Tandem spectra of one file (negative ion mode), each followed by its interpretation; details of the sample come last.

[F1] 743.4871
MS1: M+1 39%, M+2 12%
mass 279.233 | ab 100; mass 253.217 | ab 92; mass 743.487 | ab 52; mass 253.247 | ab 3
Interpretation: Level 3: PG 16:1_18:2 | C40H73O10P | [M-H]-. Elutes at 372 s. CE 25.
Assigned peaks: 253.217 C16H29O2- | 279.233 C18H31O2- | 743.487 precursor

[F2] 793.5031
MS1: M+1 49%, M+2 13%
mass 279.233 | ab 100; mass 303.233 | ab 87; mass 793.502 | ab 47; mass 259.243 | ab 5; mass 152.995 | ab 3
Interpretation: PG 18:2_20:4, C44H75O10P, [M-H]-; phosphatidylglycerol (or its isomer BMP) by its class-specific fragments. Chain lengths come from the fragments; sn-positions and double-bond positions are open. Elutes at 380 s. CE 25.
Assigned peaks: 259.243 C19H31- | 279.233 C18H31O2- | 303.233 C20H31O2- | 793.502 precursor

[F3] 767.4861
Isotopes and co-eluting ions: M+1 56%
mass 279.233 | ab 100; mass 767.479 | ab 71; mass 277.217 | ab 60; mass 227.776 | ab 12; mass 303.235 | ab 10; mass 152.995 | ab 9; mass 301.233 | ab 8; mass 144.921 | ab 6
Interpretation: phosphatidylglycerol (or its isomer BMP); PG 18:2_18:3; C42H73O10P; [M-H]-. Double-bond positions are not determined. Elutes at 382 s. CE 25.
Assigned peaks: 152.995 C3H6O5P- | 277.217 C18H29O2- | 279.233 C18H31O2- | 767.479 precursor

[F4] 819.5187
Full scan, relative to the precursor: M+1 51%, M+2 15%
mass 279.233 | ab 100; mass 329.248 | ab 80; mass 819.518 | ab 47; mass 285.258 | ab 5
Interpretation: phosphatidylglycerol (or its isomer BMP); PG 18:2_22:5; C46H77O10P; [M-H]-. Double-bond positions are not determined. Elutes at 382 s. CE 25.
Assigned peaks: 279.233 C18H31O2- | 285.258 C21H33- | 329.248 C22H33O2- | 819.518 precursor

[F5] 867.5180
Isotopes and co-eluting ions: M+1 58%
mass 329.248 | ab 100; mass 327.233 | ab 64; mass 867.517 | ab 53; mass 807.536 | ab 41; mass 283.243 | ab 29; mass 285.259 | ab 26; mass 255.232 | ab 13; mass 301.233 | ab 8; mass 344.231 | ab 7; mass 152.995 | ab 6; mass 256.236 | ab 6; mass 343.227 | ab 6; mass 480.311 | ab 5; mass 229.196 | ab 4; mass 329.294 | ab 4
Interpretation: Level 3: PG 22:5_22:6 | C50H77O10P | [M-H]-. Double-bond positions are not determined. Elutes at 382 s. CE 25.
Assigned peaks: 152.995 C3H6O5P- | 229.196 C17H25- | 255.232 C16H31O2- | 283.243 C21H31- | 285.259 C21H33- | 327.233 C22H31O2- | 329.248 C22H33O2- | 343.227 C22H31O3- | 867.517 precursor

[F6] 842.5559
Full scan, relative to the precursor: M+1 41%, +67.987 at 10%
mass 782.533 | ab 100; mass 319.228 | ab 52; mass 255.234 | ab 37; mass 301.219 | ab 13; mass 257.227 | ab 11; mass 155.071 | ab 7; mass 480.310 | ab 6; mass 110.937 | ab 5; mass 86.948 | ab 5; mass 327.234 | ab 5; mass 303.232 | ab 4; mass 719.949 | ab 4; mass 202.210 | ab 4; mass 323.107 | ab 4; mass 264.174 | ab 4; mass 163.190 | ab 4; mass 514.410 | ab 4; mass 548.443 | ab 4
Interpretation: Lipid PC 36:4;O (C44H80NO9P, [M+HCOO]-); chains and positions are not fixed. Elutes at 385 s. CE 25.
Assigned peaks: 155.071 C8H11O3- | 257.227 C19H29- | 303.232 C20H31O2- | 319.228 C20H31O3- | 480.310 C23H47NO7P- | 782.533 C43H77NO9P- loss of C2H4O2

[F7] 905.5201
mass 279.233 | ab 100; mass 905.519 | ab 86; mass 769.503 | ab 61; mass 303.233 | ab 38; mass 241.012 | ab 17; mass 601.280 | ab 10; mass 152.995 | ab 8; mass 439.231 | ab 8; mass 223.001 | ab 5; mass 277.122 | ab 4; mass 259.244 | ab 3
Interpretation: Ion C49H78O13P-, likely [M-H]- of C49H79O13P; structure open. Likely class: Glycerophospholipids. Elutes at 388 s. CE 25.
Assigned peaks: 152.995 C3H6O5P- | 223.001 C6H8O7P- | 241.012 C6H10O8P- | 279.233 C18H31O2- | 303.233 C20H31O2- | 769.503 C42H74O10P- | 905.519 precursor

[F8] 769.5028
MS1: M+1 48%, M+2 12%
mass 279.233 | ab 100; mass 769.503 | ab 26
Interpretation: Ion C42H74O10P-, likely [M-H]- of C42H75O10P; structure open. Likely class: Glycerophospholipids. Elutes at 389 s. CE 25.
Assigned peaks: 279.233 C18H31O2- | 769.503 precursor

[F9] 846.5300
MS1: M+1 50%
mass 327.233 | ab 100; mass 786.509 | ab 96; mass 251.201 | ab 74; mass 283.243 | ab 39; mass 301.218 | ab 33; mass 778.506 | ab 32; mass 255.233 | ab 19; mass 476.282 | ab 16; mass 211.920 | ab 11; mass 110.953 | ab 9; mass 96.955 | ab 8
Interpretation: [M+HCOO]- of PC 16:2_22:6, C46H76NO8P (rule-based lipid annotation). Elutes at 390 s. CE 25.
Assigned peaks: 251.201 C16H27O2- | 255.233 C16H31O2- | 283.243 C21H31- | 327.233 C22H31O2- | 786.509 C45H73NO8P- loss of C2H4O2

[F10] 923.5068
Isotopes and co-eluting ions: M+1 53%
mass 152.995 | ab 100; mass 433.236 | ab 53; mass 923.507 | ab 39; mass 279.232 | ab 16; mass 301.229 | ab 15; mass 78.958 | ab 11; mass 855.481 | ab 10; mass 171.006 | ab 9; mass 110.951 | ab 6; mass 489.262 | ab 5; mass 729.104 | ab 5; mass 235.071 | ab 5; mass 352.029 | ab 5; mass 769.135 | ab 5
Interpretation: C45H82O15P2, [M-H]-: *OCC(O)COP(=O)(O)OCC(O)COP(=O)(O)OCC(O)CO* with * = 2 chains, 36:4 in total or an isomer (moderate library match). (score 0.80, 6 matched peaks). Elutes at 390 s. CE 25.
Assigned peaks: 152.995 C3H6O5P- | 171.006 C3H8O6P- | 279.232 C18H31O2- | 433.236 C21H38O7P- | 489.262 C24H42O8P- | 923.507 precursor

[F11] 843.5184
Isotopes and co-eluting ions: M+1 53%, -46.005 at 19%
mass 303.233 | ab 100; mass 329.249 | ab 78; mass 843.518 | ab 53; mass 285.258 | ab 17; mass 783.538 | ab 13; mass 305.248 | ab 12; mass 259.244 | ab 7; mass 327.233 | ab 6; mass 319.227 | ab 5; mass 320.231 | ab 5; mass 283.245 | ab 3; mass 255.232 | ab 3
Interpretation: Composition C48H76O10P-; not identified further. Likely class: Glycerophospholipids. Elutes at 392 s. CE 25.
Assigned peaks: 259.244 C19H31- | 285.258 C21H33- | 303.233 C20H31O2- | 305.248 C20H33O2- | 319.227 C20H31O3- | 327.233 C22H31O2- | 329.249 C22H33O2- | 843.518 precursor

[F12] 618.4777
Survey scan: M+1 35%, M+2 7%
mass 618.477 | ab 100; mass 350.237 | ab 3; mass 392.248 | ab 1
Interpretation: Ion C34H68NO6S-, likely [M-H]- of C34H69NO6S; structure open. Likely class: Fatty Acyls. Elutes at 394 s. CE 25.
Structure candidates for C34H69NO6S [M-H]-, most likely first: Sulfobacin A, CC(C)CCCCCCCCCCCC(O)CC(=O)NC(CS(=O)(=O)O)C(O)CCCCCCCCCCCC(C)C: 39% | none of these: 61%
Assigned peaks: 350.237 C17H36NO4S- | 392.248 C19H38NO5S- | 618.477 precursor

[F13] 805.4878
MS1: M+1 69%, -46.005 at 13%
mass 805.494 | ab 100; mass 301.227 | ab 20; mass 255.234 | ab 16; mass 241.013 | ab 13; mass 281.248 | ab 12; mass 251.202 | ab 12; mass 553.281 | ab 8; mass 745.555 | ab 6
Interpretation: [M-H]- of PI 16:0_16:2, C41H75O13P (rule-based lipid annotation). Chain lengths come from the fragments; sn-positions and double-bond positions are open. Elutes at 400 s. CE 25.
Assigned peaks: 241.013 C6H10O8P- | 251.202 C16H27O2- | 255.234 C16H31O2- | 281.248 C18H33O2- | 805.494 precursor

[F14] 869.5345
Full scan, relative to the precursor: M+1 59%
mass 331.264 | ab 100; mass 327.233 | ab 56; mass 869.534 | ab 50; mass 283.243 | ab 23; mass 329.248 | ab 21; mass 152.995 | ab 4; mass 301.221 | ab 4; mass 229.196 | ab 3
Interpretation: Fragments are those of a phosphatidylglycerol (or its isomer BMP). Mass fits PG 44:10, C50H79O10P, as [M-H]-. Elutes at 400 s. CE 25.
Assigned peaks: 283.243 C21H31- | 327.233 C22H31O2- | 329.248 C22H33O2- | 331.264 C22H35O2- | 869.534 precursor

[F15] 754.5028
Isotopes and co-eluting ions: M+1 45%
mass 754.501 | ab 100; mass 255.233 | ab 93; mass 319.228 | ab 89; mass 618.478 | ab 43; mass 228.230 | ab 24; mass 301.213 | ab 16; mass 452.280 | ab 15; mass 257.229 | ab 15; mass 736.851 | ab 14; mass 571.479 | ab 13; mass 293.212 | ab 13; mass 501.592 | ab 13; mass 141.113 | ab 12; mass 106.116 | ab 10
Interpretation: Ion C41H73NO9P-, likely [M-H]- of C41H74NO9P; structure open. Likely class: Glycerophospholipids. Elutes at 402 s. CE 25.
Assigned peaks: 255.233 C16H31O2- | 293.212 C18H29O3- | 319.228 C20H31O3- | 618.478 C38H67O4P-• | 754.501 precursor

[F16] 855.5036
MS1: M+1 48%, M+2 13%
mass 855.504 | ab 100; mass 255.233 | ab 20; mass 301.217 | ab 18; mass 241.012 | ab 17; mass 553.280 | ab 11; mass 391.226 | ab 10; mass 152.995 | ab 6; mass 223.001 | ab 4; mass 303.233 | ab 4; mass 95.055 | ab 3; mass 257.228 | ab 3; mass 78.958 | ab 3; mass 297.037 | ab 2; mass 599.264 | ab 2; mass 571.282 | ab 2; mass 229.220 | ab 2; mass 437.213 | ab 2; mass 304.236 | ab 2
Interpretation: Level 3: PI 16:0_20:5 | C45H77O13P | [M-H]-. Double-bond positions are not determined. Elutes at 403 s. CE 25.
Assigned peaks: 152.995 C3H6O5P- | 223.001 C6H8O7P- | 241.012 C6H10O8P- | 255.233 C16H31O2- | 257.228 C19H29- | 297.037 C9H14O9P- | 301.217 C20H29O2- | 303.233 C20H31O2- | 391.226 C19H36O6P- | 599.264 C29H44O11P- | 855.504 precursor

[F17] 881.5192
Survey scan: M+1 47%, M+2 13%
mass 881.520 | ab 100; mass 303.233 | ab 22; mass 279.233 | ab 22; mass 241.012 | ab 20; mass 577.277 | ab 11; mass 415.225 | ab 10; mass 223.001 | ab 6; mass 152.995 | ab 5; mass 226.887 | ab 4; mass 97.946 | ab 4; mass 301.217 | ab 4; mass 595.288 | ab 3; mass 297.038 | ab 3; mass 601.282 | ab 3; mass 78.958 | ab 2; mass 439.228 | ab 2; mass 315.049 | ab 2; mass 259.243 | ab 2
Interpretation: PI 18:2_20:4, C47H79O13P, [M-H]-; phosphatidylinositol by its class-specific fragments. Chain lengths come from the fragments; sn-positions and double-bond positions are open. Elutes at 406 s. CE 25.
Assigned peaks: 152.995 C3H6O5P- | 223.001 C6H8O7P- | 241.012 C6H10O8P- | 259.243 C19H31- | 279.233 C18H31O2- | 297.038 C9H14O9P- | 301.217 C20H29O2- | 303.233 C20H31O2- | 315.049 C9H16O10P- | 415.225 C21H36O6P- | 439.228 C30H31O3- | 577.277 C27H46O11P- | 595.288 C27H48O12P- | 881.520 precursor

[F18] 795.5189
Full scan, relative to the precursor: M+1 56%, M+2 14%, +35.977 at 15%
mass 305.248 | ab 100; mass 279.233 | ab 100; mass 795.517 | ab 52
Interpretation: [M-H]- of PG 18:2_20:3, C44H77O10P (rule-based lipid annotation). Double-bond positions are not determined. Elutes at 408 s. CE 25.
Assigned peaks: 279.233 C18H31O2- | 305.248 C20H33O2- | 795.517 precursor

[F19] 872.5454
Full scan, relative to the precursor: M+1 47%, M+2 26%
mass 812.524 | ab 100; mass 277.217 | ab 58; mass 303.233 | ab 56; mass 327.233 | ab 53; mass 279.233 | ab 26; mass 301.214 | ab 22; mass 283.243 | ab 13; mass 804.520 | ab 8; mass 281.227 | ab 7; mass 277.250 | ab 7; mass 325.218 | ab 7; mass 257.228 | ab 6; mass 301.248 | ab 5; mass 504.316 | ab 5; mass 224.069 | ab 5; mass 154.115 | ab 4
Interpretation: phosphatidylcholine; PC 18:3_22:6; C48H78NO8P; [M+HCOO]-. Double-bond positions are not determined. Elutes at 408 s. CE 25.
Assigned peaks: 224.069 C7H15NO5P- | 257.228 C19H29- | 277.217 C18H29O2- | 279.233 C18H31O2- | 281.227 C21H29- | 283.243 C21H31- | 303.233 C20H31O2- | 325.218 C22H29O2- | 327.233 C22H31O2- | 812.524 C47H75NO8P- loss of C2H4O2

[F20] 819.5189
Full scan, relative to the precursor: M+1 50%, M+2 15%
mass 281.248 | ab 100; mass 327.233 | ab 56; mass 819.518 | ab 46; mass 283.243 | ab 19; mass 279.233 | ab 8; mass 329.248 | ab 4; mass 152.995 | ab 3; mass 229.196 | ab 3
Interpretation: Level 3: PG 18:1_22:6 | C46H77O10P | [M-H]-. Elutes at 410 s. CE 25.
Assigned peaks: 279.233 C18H31O2- | 281.248 C18H33O2- | 283.243 C21H31- | 327.233 C22H31O2- | 329.248 C22H33O2- | 819.518 precursor

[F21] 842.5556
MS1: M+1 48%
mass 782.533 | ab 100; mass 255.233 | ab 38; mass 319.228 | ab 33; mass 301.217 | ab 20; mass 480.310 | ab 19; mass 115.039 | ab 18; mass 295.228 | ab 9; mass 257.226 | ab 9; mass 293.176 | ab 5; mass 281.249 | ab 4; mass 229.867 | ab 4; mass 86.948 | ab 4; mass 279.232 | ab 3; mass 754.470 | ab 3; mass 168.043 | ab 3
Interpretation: Ion C45H81NO11P-, likely [M+HCOO]- of C44H80NO9P; structure open. Likely class: Glycerophospholipids. Elutes at 412 s. CE 25.
Assigned peaks: 115.039 C5H7O3- | 255.233 C16H31O2- | 257.226 C19H29- | 281.249 C18H33O2- | 293.176 C17H25O4- | 295.228 C18H31O3- | 301.217 C20H29O2- | 319.228 C20H31O3- | 480.310 C23H47NO7P- | 782.533 C43H77NO9P- loss of C2H4O2

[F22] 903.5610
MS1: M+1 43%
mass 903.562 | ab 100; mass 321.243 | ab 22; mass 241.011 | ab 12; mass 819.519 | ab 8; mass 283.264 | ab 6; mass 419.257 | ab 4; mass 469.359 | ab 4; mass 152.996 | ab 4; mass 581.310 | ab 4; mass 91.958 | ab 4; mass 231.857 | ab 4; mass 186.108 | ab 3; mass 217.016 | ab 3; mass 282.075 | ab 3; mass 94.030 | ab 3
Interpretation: Lipid PI 38:3;O (C47H85O14P, [M-H]-); chains and positions are not fixed. Elutes at 414 s. CE 25.
Assigned peaks: 152.996 C3H6O5P- | 241.011 C6H10O8P- | 282.075 C13H14O7-• | 283.264 C18H35O2- | 321.243 C20H33O3- | 419.257 C21H40O6P- | 581.310 C27H50O11P- | 819.519 C46H76O10P- loss of CH8O4 | 903.562 precursor

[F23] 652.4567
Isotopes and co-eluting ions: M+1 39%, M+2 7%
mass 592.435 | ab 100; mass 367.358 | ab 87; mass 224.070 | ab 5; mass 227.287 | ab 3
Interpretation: lysophosphatidylcholine; LPC 24:0; C32H66NO7P; [M+HCOO]-. Elutes at 416 s. CE 25.
Assigned peaks: 224.070 C7H15NO5P- | 367.358 C24H47O2- | 592.435 C31H63NO7P- loss of C2H4O2

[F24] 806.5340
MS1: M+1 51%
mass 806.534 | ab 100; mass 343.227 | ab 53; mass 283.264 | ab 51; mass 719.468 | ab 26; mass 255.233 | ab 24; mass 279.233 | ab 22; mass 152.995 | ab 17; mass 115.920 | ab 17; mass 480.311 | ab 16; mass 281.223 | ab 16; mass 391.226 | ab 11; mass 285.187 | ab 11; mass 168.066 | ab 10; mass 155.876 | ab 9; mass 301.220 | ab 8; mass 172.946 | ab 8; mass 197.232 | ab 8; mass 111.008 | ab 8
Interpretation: Ion C45H77NO9P-, likely [M-H]- of C45H78NO9P; structure open. Likely class: Glycerophospholipids. Elutes at 416 s. CE 25.
Assigned peaks: 152.995 C3H6O5P- | 168.066 C8H10NO3- | 255.233 C16H31O2- | 279.233 C18H31O2- | 283.264 C18H35O2- | 343.227 C22H31O3- | 391.226 C19H36O6P- | 480.311 C30H42NO4- | 719.468 C44H66NO5P-• | 806.534 precursor

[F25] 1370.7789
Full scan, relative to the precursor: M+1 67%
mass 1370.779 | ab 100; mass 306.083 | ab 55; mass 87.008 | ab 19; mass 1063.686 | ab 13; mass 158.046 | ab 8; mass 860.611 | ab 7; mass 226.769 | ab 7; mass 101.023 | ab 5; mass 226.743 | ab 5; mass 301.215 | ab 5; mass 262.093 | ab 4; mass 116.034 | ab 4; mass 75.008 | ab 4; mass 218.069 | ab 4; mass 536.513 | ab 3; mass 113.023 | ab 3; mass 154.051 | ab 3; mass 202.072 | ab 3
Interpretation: Composition C65H116N3O27-; not identified further. Likely class: Sphingolipids. Elutes at 417 s. CE 25.
Assigned peaks: 154.051 C7H8NO3- | 158.046 C6H8NO4- | 202.072 C8H12NO5- | 262.093 C10H16NO7- | 306.083 C11H16NO9- | 860.611 C46H86NO13- | 1370.779 precursor

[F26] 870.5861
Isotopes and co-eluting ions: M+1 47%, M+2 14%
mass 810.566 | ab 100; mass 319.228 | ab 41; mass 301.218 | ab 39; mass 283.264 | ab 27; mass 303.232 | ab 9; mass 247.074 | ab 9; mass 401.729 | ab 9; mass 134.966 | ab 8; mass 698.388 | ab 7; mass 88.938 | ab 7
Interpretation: Lipid PC 38:4;O (C46H84NO9P, [M+HCOO]-); chains and positions are not fixed. Elutes at 418 s. CE 25.
Assigned peaks: 247.074 C10H16O5P- | 283.264 C18H35O2- | 303.232 C20H31O2- | 319.228 C20H31O3- | 810.566 C45H81NO9P- loss of C2H4O2

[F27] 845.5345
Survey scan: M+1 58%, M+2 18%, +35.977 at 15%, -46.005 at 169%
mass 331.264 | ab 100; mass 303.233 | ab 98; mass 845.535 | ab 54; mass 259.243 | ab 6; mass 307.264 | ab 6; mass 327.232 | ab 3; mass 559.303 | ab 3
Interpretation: [M-H]- of PG 20:4_22:4, C48H79O10P (rule-based lipid annotation). Double-bond positions are not determined. Elutes at 418 s. CE 25.
Assigned peaks: 259.243 C19H31- | 303.233 C20H31O2- | 307.264 C20H35O2- | 331.264 C22H35O2- | 845.535 precursor

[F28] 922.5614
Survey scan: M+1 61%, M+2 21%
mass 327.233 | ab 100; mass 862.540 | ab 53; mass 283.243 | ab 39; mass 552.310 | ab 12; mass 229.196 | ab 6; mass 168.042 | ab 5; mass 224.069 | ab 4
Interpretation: Level 3: PC 22:6_22:6 | C52H80NO8P | [M+HCOO]-. Elutes at 419 s. CE 25.
Assigned peaks: 168.042 C4H11NO4P- | 229.196 C17H25- | 283.243 C21H31- | 327.233 C22H31O2- | 862.540 C51H77NO8P- loss of C2H4O2

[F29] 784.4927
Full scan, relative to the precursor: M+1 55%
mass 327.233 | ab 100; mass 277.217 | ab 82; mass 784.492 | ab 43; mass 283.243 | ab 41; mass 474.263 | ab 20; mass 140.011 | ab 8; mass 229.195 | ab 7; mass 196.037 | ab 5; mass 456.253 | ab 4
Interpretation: phosphatidylethanolamine; PE 18:3_22:6; C45H72NO8P; [M-H]-. Elutes at 420 s. CE 25.
Assigned peaks: 196.037 C5H11NO5P- | 229.195 C17H25- | 277.217 C18H29O2- | 283.243 C21H31- | 327.233 C22H31O2- | 456.253 C23H39NO6P- | 784.492 precursor

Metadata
Sample origin: Mus musculus
MS platform: Thermo Q Exactive Plus Orbitrap
Material: liver
Method: negative mode, reversed phase C18
Treatment: 24 h fasting, no NAC
Genotype: wild type
Run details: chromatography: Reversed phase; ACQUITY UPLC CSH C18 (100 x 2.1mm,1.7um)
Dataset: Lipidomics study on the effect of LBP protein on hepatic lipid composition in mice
